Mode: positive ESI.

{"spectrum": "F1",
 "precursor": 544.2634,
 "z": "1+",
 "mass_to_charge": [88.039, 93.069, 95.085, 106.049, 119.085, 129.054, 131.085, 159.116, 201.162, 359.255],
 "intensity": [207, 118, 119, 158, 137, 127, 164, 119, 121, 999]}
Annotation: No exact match. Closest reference: LPS 22:6 ([M+H]+ 570.2826), shifted by -26.0157 (-C2H2). Formula C26H42NO9P, [M+H]+. Reads as C2H2 fewer. The scaffold is a hypothesis. Elutes at 82 s. Energy setting: 27.
Peak formulas, by exact mass: 359.255 C23H35O3+ loss of C3H8NO6P; 201.162 C15H21+; 159.116 C12H15+; 131.085 C10H11+; 129.054 C6H9O3+; 119.085 C9H11+; 106.049 C3H8NO3+; 95.085 C7H11+; 93.069 C7H9+

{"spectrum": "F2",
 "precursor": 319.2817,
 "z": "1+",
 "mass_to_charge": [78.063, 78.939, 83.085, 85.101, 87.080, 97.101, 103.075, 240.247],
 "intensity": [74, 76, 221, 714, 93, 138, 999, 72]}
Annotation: Likely formula C18H38O4 ([M+H]+, ion C18H39O4+). Class: Organooxygen compounds. Elutes at 26 s. Energy setting: 27.
Peak formulas, by exact mass: 103.075 C5H11O2+; 97.101 C7H13+; 87.080 C5H11O+; 85.101 C6H13+; 83.085 C6H11+
Possible structures for C18H38O4 [M+H]+ (probability): 1-[2-[2-(2-methoxyethoxy)ethoxy]ethoxy]undecane, CCCCCCCCCCCOCCOCCOCCOC: 0.11; other: 0.89

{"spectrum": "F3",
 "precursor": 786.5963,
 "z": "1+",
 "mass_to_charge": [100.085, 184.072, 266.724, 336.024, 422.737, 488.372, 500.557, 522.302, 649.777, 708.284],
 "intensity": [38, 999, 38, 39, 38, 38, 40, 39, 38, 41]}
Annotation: PC 36:2, C44H84NO8P, [M+H]+; phosphatidylcholine by its class-specific fragments. Elutes at 10 s. Energy setting: 27.
Peak formulas, by exact mass: 184.072 C5H15NO4P+

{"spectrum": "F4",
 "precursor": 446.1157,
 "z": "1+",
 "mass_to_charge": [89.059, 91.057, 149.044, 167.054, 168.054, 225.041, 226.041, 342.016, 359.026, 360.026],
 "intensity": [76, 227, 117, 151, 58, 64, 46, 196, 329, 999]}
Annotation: Unassigned. Elutes at 28 s. Energy setting: 27.

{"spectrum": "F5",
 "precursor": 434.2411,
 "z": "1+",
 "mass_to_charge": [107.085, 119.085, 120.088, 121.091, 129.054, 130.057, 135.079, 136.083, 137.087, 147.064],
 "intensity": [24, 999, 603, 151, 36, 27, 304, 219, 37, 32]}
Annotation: No annotation. Elutes at 70 s. Energy setting: 27.

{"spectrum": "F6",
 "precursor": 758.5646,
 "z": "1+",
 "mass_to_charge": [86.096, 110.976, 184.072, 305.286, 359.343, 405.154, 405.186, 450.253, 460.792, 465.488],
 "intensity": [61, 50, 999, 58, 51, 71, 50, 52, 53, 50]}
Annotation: Level 3: PC 34:2 | C42H80NO8P | [M+H]+. Elutes at 15 s. Energy setting: 27.
Peak formulas, by exact mass: 184.072 C5H15NO4P+; 86.096 C5H12N+

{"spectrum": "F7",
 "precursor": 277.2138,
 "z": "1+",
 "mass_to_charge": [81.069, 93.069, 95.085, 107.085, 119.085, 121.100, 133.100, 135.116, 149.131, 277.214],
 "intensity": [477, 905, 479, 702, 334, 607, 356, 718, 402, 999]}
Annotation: Composition C18H29O2+; not identified further. Elutes at 77 s. Energy setting: 27.
Peak formulas, by exact mass: 277.214 C18H29O2+ precursor; 149.131 C11H17+ loss of C7H12O2; 135.116 C10H15+ loss of C8H14O2; 133.100 C10H13+ loss of C8H16O2; 121.100 C9H13+ loss of C9H16O2; 119.085 C9H11+ loss of C9H18O2; 107.085 C8H11+ loss of C10H18O2; 95.085 C7H11+ loss of C11H18O2; 93.069 C7H9+ loss of C11H20O2; 81.069 C6H9+ loss of C12H20O2

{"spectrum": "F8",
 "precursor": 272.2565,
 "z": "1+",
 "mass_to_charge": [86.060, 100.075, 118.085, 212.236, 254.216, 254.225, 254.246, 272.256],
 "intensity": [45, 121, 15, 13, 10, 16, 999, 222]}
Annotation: Composition C16H34NO2+; not identified further. Possibly formed in the source. Elutes at 81 s. Energy setting: 27.
Peak formulas, by exact mass: 272.256 C16H34NO2+ precursor; 254.246 C16H32NO+ loss of H2O; 100.075 C5H10NO+ loss of C11H24O; 86.060 C4H8NO+ loss of C12H26O

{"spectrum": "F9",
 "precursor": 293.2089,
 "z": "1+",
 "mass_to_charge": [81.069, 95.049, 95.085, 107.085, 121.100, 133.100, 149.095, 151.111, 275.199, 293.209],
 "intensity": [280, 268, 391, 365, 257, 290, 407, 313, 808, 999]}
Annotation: Composition C18H29O3+; not identified further. Elutes at 65 s. Energy setting: 27.
Peak formulas, by exact mass: 293.209 C18H29O3+ precursor; 275.199 C18H27O2+ loss of H2O; 151.111 C10H15O+ loss of C8H14O2; 149.095 C10H13O+ loss of C8H16O2; 133.100 C10H13+ loss of C8H16O3; 121.100 C9H13+ loss of C9H16O3; 107.085 C8H11+ loss of C10H18O3; 95.085 C7H11+ loss of C11H18O3; 95.049 C6H7O+ loss of C12H22O2; 81.069 C6H9+

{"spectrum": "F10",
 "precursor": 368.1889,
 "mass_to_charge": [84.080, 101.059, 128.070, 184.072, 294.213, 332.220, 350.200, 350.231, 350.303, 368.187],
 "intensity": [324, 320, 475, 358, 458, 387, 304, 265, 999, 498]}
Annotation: Unassigned. Elutes at 60 s. Energy setting: 27.

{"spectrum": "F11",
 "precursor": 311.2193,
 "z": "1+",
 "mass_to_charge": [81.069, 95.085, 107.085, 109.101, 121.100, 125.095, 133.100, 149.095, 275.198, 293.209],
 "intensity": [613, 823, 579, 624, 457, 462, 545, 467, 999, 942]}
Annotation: Composition C18H31O4+; not identified further. Class: Fatty Acyls. Elutes at 65 s. Energy setting: 27.
Peak formulas, by exact mass: 293.209 C18H29O3+ loss of H2O; 275.198 C18H27O2+ loss of 2 H2O; 149.095 C10H13O+ loss of C8H18O3; 133.100 C10H13+ loss of C8H18O4; 125.095 C8H13O+ loss of C10H18O3; 121.100 C9H13+ loss of C9H18O4; 109.101 C8H13+; 107.085 C8H11+; 95.085 C7H11+; 81.069 C6H9+

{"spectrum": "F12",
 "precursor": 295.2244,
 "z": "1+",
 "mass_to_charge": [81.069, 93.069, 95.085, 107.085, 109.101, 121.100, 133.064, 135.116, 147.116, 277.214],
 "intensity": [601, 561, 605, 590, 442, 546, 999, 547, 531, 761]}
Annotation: Composition C18H31O3+; not identified further. Elutes at 68 s. Energy setting: 27.
Peak formulas, by exact mass: 277.214 C18H29O2+ loss of H2O; 147.116 C11H15+ loss of C7H16O3; 135.116 C10H15+ loss of C8H16O3; 133.064 C9H9O+ loss of C9H22O2; 121.100 C9H13+ loss of C9H18O3; 109.101 C8H13+ loss of C10H18O3; 107.085 C8H11+ loss of C10H20O3; 95.085 C7H11+; 93.069 C7H9+; 81.069 C6H9+

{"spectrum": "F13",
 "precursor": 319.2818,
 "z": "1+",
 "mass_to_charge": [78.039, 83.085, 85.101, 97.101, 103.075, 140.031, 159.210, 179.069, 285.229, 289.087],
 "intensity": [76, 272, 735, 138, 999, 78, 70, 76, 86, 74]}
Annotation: Likely formula C18H38O4 ([M+H]+, ion C18H39O4+). Class: Organooxygen compounds. Elutes at 17 s. Energy setting: 27.
Peak formulas, by exact mass: 103.075 C5H11O2+; 97.101 C7H13+; 85.101 C6H13+; 83.085 C6H11+
Possible structures for C18H38O4 [M+H]+ (probability): 1-[2-[2-(2-methoxyethoxy)ethoxy]ethoxy]undecane, CCCCCCCCCCCOCCOCCOCCOC: 0.11; other: 0.89

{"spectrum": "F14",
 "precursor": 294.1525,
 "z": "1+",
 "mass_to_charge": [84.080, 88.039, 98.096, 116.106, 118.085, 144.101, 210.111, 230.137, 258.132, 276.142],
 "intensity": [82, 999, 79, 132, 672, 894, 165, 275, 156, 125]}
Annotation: Likely formula C12H23NO7 ([M+H]+, ion C12H24NO7+). Class: Carboxylic acids and derivatives. Elutes at 41 s. Energy setting: 27.
Peak formulas, by exact mass: 276.142 C12H22NO6+ loss of H2O; 258.132 C12H20NO5+ loss of 2 H2O; 230.137 C11H20NO4+ loss of CH2O2 + H2O; 210.111 C11H16NO3+ loss of CH8O4; 144.101 C7H14NO2+ loss of C5H10O5; 118.085 C5H12NO2+ loss of C7H12O5; 116.106 C6H14NO+ loss of C6H10O6; 98.096 C6H12N+ loss of C6H12O7; 88.039 C3H6NO2+; 84.080 C5H10N+

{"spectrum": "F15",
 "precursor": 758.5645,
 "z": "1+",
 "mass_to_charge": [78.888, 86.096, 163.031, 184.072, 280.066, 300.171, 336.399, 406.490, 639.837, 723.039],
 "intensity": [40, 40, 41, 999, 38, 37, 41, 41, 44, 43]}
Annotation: Level 3: PC 34:2 | C42H80NO8P | [M+H]+. Elutes at 3 s. Energy setting: 27.
Peak formulas, by exact mass: 184.072 C5H15NO4P+

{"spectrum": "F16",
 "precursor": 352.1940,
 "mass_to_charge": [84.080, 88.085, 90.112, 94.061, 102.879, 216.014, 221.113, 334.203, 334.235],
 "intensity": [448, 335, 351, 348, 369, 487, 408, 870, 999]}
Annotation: Unassigned. Elutes at 62 s. Energy setting: 27.

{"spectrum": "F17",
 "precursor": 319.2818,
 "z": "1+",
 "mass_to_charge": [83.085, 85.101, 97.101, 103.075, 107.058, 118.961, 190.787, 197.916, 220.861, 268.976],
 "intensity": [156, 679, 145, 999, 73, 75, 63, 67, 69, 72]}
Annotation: Likely formula C18H38O4 ([M+H]+, ion C18H39O4+). Class: Organooxygen compounds. Elutes at 1 s. Energy setting: 27.
Peak formulas, by exact mass: 103.075 C5H11O2+; 97.101 C7H13+; 85.101 C6H13+; 83.085 C6H11+
Possible structures for C18H38O4 [M+H]+ (probability): 1-[2-[2-(2-methoxyethoxy)ethoxy]ethoxy]undecane, CCCCCCCCCCCOCCOCCOCCOC: 0.11; other: 0.89

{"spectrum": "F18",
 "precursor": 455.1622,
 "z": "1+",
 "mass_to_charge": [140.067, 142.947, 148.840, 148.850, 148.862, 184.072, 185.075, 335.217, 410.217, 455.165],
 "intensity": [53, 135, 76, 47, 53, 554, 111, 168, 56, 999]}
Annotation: Unknown. Elutes at 77 s. Energy setting: 27.

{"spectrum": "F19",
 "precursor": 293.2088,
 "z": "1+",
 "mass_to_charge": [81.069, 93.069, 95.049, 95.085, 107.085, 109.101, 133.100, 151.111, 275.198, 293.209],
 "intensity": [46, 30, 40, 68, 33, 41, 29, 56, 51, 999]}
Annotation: Composition C18H29O3+; not identified further. Class: Fatty Acyls. Elutes at 80 s. Energy setting: 27.
Peak formulas, by exact mass: 293.209 C18H29O3+ precursor; 275.198 C18H27O2+ loss of H2O; 151.111 C10H15O+ loss of C8H14O2; 133.100 C10H13+ loss of C8H16O3; 109.101 C8H13+ loss of C10H16O3; 107.085 C8H11+ loss of C10H18O3; 95.085 C7H11+ loss of C11H18O3; 95.049 C6H7O+ loss of C12H22O2; 93.069 C7H9+; 81.069 C6H9+

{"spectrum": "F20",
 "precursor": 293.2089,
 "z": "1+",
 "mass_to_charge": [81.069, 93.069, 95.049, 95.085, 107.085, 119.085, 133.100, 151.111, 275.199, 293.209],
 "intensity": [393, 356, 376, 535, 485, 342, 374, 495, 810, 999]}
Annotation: Composition C18H29O3+; not identified further. Class: Fatty Acyls. Elutes at 52 s. Energy setting: 27.
Peak formulas, by exact mass: 293.209 C18H29O3+ precursor; 275.199 C18H27O2+ loss of H2O; 151.111 C10H15O+ loss of C8H14O2; 133.100 C10H13+ loss of C8H16O3; 119.085 C9H11+ loss of C9H18O3; 107.085 C8H11+ loss of C10H18O3; 95.085 C7H11+ loss of C11H18O3; 95.049 C6H7O+ loss of C12H22O2; 93.069 C7H9+; 81.069 C6H9+

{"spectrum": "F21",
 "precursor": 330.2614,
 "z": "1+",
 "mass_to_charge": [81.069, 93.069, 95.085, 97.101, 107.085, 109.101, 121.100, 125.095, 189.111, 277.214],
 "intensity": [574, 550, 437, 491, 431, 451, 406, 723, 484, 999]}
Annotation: Likely formula C18H32O4 ([M+NH4]+, ion C18H36NO4+). Elutes at 76 s. Energy setting: 27.
Peak formulas, by exact mass: 277.214 C18H29O2+ loss of 2 H2O + NH3; 189.111 C9H17O4+ loss of C9H19N; 125.095 C8H13O+; 121.100 C9H13+; 109.101 C8H13+; 107.085 C8H11+; 97.101 C7H13+; 95.085 C7H11+; 93.069 C7H9+; 81.069 C6H9+

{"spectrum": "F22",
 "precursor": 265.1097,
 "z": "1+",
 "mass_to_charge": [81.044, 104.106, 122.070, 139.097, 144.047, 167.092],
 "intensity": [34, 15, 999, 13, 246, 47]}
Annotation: Composition C12H17N4OS+; not identified further. Class: Diazines. Elutes at 34 s. Energy setting: 27.
Peak formulas, by exact mass: 167.092 C7H11N4O+ loss of C5H6S; 144.047 C6H10NOS+ loss of C6H7N3; 122.070 C6H8N3+ loss of C6H9NOS

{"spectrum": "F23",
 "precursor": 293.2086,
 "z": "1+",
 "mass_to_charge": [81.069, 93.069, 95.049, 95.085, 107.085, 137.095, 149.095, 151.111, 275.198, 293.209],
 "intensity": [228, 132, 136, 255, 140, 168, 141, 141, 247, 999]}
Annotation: Best ion formula, uncertain: C18H29O3+. Elutes at 73 s. Energy setting: 27.
Peak formulas, by exact mass: 293.209 C18H29O3+ precursor; 275.198 C18H27O2+ loss of H2O; 151.111 C10H15O+ loss of C8H14O2; 149.095 C10H13O+ loss of C8H16O2; 137.095 C9H13O+ loss of C9H16O2; 107.085 C8H11+ loss of C10H18O3; 95.085 C7H11+ loss of C11H18O3; 95.049 C6H7O+ loss of C12H22O2; 93.069 C7H9+; 81.069 C6H9+

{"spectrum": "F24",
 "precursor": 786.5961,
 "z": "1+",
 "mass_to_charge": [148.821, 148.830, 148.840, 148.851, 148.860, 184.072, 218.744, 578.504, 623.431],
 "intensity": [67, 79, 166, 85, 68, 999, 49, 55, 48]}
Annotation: Fragments are those of a phosphatidylcholine. Mass fits PC 36:2, C44H84NO8P, as [M+H]+. Elutes at 21 s. Energy setting: 27.
Peak formulas, by exact mass: 184.072 C5H15NO4P+

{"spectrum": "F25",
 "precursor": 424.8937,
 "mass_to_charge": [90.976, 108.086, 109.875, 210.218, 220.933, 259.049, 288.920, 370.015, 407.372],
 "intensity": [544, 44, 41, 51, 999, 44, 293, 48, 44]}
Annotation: No annotation. Elutes at 29 s. Energy setting: 27.

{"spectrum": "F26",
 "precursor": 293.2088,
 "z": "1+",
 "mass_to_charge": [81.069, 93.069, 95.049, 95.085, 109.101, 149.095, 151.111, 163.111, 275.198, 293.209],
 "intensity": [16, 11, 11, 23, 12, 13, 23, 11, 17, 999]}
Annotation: Composition C18H29O3+; not identified further. Elutes at 87 s. Energy setting: 27.
Peak formulas, by exact mass: 293.209 C18H29O3+ precursor; 275.198 C18H27O2+ loss of H2O; 163.111 C11H15O+ loss of C7H14O2; 151.111 C10H15O+ loss of C8H14O2; 149.095 C10H13O+ loss of C8H16O2; 109.101 C8H13+ loss of C10H16O3; 95.085 C7H11+ loss of C11H18O3; 95.049 C6H7O+ loss of C12H22O2; 93.069 C7H9+; 81.069 C6H9+

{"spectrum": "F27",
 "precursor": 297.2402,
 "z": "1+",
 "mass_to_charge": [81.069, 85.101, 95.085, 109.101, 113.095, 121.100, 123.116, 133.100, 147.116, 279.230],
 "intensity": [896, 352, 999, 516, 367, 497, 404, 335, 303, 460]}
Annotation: Composition C18H33O3+; not identified further. Elutes at 76 s. Energy setting: 27.
Peak formulas, by exact mass: 279.230 C18H31O2+ loss of H2O; 147.116 C11H15+ loss of C7H18O3; 133.100 C10H13+ loss of C8H20O3; 123.116 C9H15+ loss of C9H18O3; 121.100 C9H13+ loss of C9H20O3; 113.095 C7H13O+ loss of C11H20O2; 109.101 C8H13+ loss of C10H20O3; 95.085 C7H11+; 85.101 C6H13+; 81.069 C6H9+

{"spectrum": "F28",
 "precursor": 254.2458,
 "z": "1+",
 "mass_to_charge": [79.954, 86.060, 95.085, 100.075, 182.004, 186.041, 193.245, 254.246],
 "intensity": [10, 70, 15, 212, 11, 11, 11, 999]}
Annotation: Composition C16H32NO+; not identified further. Elutes at 83 s. Energy setting: 27.
Peak formulas, by exact mass: 254.246 C16H32NO+ precursor; 100.075 C5H10NO+ loss of C11H22; 95.085 C7H11+ loss of C9H21NO; 86.060 C4H8NO+ loss of C12H24

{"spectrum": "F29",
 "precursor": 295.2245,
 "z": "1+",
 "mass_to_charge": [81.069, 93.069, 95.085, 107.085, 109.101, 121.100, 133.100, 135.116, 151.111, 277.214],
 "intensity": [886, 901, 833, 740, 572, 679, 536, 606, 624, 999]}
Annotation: Composition C16H32NaO3+; not identified further. Another ion of the same compound would help confirm this. Elutes at 75 s. Energy setting: 27.
Peak formulas, by exact mass: 277.214 C16H30NaO2+ loss of H2O; 151.111 C10H15O+ loss of C6H17NaO2; 135.116 C10H15+ loss of C6H17NaO3; 133.100 C10H13+ loss of C6H19NaO3; 121.100 C9H13+ loss of C7H19NaO3; 109.101 C8H13+ loss of C8H19NaO3; 107.085 C8H11+ loss of C8H21NaO3; 95.085 C7H11+; 93.069 C7H9+; 81.069 C6H9+

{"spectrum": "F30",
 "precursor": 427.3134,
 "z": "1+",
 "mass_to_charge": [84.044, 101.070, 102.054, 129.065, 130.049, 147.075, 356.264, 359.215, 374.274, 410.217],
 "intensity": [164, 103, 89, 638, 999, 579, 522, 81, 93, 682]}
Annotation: Likely formula C23H42N2O5 ([M+H]+, ion C23H43N2O5+). Elutes at 73 s. Energy setting: 27.
Peak formulas, by exact mass: 147.075 C5H11N2O3+; 130.049 C5H8NO3+; 129.065 C5H9N2O2+; 102.054 C4H8NO2+; 101.070 C4H9N2O+; 84.044 C4H6NO+

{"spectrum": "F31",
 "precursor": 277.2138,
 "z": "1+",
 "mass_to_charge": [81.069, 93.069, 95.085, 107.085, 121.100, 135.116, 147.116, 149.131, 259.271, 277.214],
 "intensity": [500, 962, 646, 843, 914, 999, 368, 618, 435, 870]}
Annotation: Composition C18H29O2+; not identified further. Elutes at 69 s. Energy setting: 27.
Peak formulas, by exact mass: 277.214 C18H29O2+ precursor; 149.131 C11H17+ loss of C7H12O2; 147.116 C11H15+ loss of C7H14O2; 135.116 C10H15+ loss of C8H14O2; 121.100 C9H13+ loss of C9H16O2; 107.085 C8H11+ loss of C10H18O2; 95.085 C7H11+ loss of C11H18O2; 93.069 C7H9+ loss of C11H20O2; 81.069 C6H9+ loss of C12H20O2

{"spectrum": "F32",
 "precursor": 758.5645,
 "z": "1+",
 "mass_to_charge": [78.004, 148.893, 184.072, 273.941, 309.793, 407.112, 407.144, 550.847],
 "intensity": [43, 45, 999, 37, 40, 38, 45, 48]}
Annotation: Level 3: PC 34:2 | C42H80NO8P | [M+H]+. Sum composition; the individual chains are not resolved. Elutes at 32 s. Energy setting: 27.
Peak formulas, by exact mass: 184.072 C5H15NO4P+

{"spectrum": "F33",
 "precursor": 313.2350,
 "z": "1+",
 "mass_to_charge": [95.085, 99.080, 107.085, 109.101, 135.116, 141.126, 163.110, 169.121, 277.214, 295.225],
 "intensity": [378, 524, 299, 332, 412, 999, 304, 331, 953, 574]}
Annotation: Composition C18H33O4+; not identified further. Elutes at 76 s. Energy setting: 27.
Peak formulas, by exact mass: 295.225 C18H31O3+ loss of H2O; 277.214 C18H29O2+ loss of 2 H2O; 169.121 C10H17O2+ loss of C8H16O2; 163.110 C11H15O+ loss of C7H18O3; 141.126 C9H17O+ loss of C9H16O3; 135.116 C10H15+ loss of C8H18O4; 109.101 C8H13+; 107.085 C8H11+; 99.080 C6H11O+; 95.085 C7H11+

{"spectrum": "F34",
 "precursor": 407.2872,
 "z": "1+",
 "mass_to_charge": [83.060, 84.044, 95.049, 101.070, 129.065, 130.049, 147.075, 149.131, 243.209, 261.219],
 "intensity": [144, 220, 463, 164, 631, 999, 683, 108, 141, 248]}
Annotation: C23H38N2O4, [M+H]+: FA 18:3 amide of glutamine or an isomer (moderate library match). Double-bond position and branching are not determined. Elutes at 71 s. Energy setting: 27.
Peak formulas, by exact mass: 261.219 C18H29O+ loss of C5H10N2O3; 243.209 C18H27+ loss of C5H12N2O4; 149.131 C11H17+; 147.075 C5H11N2O3+; 130.049 C5H8NO3+; 129.065 C5H9N2O2+; 101.070 C4H9N2O+; 84.044 C4H6NO+; 83.060 C4H7N2+

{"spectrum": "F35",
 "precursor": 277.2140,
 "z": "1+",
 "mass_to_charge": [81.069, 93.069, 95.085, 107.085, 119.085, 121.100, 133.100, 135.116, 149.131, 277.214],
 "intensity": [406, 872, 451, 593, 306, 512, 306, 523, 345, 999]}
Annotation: Composition C18H29O2+; not identified further. Elutes at 85 s. Energy setting: 27.
Peak formulas, by exact mass: 277.214 C18H29O2+ precursor; 149.131 C11H17+ loss of C7H12O2; 135.116 C10H15+ loss of C8H14O2; 133.100 C10H13+ loss of C8H16O2; 121.100 C9H13+ loss of C9H16O2; 119.085 C9H11+ loss of C9H18O2; 107.085 C8H11+ loss of C10H18O2; 95.085 C7H11+ loss of C11H18O2; 93.069 C7H9+ loss of C11H20O2; 81.069 C6H9+ loss of C12H20O2

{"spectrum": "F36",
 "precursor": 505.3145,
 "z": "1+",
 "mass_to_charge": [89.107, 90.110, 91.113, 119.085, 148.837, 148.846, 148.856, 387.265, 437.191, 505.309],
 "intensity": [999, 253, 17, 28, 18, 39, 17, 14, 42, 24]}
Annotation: No annotation. Elutes at 70 s. Energy setting: 27.

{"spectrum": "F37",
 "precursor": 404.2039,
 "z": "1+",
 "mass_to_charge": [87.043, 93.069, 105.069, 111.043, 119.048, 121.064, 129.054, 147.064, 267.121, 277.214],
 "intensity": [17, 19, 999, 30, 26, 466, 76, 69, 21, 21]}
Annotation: Likely formula C22H26O6 ([M+NH4]+, ion C22H30NO6+). Elutes at 64 s. Energy setting: 27.
Peak formulas, by exact mass: 147.064 C6H11O4+; 129.054 C6H9O3+; 121.064 C8H9O+; 105.069 C8H9+
Possible structures for C22H26O6 [M+NH4]+ (probability): Cc1ccc(C2OC3COC(c4ccc(C)cc4)OC3C(C(O)CO)O2)cc1: 0.47; Cc1ccc(C2OCC(C(O)C(O)C3COC(c4ccc(C)cc4)O3)O2)cc1: 0.09; Cc1ccccc1C1OC2COC(c3ccccc3C)OC2C(C(O)CO)O1: 0.04; Cc1ccc(C2OCC(C3OC(c4ccc(C)cc4)OC3C(O)CO)O2)cc1: 0.03; other: 0.37

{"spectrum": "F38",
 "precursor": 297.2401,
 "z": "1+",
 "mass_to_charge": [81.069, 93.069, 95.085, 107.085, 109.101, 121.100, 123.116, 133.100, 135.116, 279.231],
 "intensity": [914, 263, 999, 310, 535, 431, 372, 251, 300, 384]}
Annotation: Composition C18H33O3+; not identified further. Elutes at 62 s. Energy setting: 27.
Peak formulas, by exact mass: 279.231 C18H31O2+ loss of H2O; 135.116 C10H15+ loss of C8H18O3; 133.100 C10H13+ loss of C8H20O3; 123.116 C9H15+ loss of C9H18O3; 121.100 C9H13+ loss of C9H20O3; 109.101 C8H13+ loss of C10H20O3; 107.085 C8H11+ loss of C10H22O3; 95.085 C7H11+; 93.069 C7H9+; 81.069 C6H9+

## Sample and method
Source: Helicoverpa armigera
Acquired on: Thermo Fusion Tribrid Orbitrap
Run details: medium: artificial diet; material: whole larvae; method: positive mode; treatment: artificial diet (control); time: late response (48 h); chromatography: Reversed phase; ACQUITY UPLC HSS T3 (100 x 2.1mm,1.8um)
Data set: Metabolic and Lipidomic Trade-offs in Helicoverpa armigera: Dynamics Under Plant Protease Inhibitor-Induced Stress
